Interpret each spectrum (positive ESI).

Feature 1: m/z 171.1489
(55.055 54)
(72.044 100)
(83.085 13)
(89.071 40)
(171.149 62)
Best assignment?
C9H19N2O+; most likely C9H18N2O as [M+H]+. No structure assigned. Confidence 0.98. RT 8.1 min.
Ranked candidates for C9H18N2O [M+H]+: 3-Cyclohexyl-1,1-dimethylurea, CN(C)C(=O)NC1CCCCC1, p=0.26; none of these, p=0.74
Fragment ions: 55.055 C4H7+; 72.044 C3H6NO+ (C6H13N lost); 83.085 C6H11+ (C3H8N2O lost); 89.071 C3H9N2O+ (C6H10 lost); 171.149 precursor

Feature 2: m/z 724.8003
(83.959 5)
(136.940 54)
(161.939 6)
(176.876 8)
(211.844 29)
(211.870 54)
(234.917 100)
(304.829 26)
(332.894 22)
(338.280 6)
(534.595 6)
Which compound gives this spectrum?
Unknown. RT 8.2 min.

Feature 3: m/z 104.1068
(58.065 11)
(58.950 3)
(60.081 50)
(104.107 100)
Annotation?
Composition C5H14NO+; not identified further. Class: Organonitrogen compounds. Confidence 1.00. RT 8.2 min.
Fragment ions: 58.065 C3H8N+ (C2H6O lost); 60.081 C3H10N+ (C2H4O lost); 104.107 precursor

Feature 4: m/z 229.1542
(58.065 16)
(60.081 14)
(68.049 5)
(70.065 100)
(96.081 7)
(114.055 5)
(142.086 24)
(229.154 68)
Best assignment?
Composition C11H21N2O3+; not identified further. Class: Carboxylic acids and derivatives. Confidence 0.99. RT 8.3 min.
Ranked candidates for C11H20N2O3 [M]+: Tmap, CC(C(=O)N1CCCC1C(=O)[O-])[N+](C)(C)C, p=0.30; none of these, p=0.70
Fragment ions: 58.065 C3H8N+; 60.081 C3H10N+; 68.049 C4H6N+; 70.065 C4H8N+; 96.081 C6H10N+; 114.055 C5H8NO2+; 142.086 C7H12NO2+ (C4H9NO lost); 229.154 precursor

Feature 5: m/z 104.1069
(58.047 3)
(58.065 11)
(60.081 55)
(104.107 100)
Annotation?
Composition C5H14NO+; not identified further. Class: Organonitrogen compounds. Confidence 1.00. RT 8.4 min.
Fragment ions: 58.065 C3H8N+ (C2H6O lost); 60.081 C3H10N+ (C2H4O lost); 104.107 precursor

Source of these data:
MS platform: Q Exactive
Method: positive mode, MS2
Run type: pooled QC
Study: "BeerOmics" Cold Spring Harbor metabolomics course
Keywords: beeromics, beer
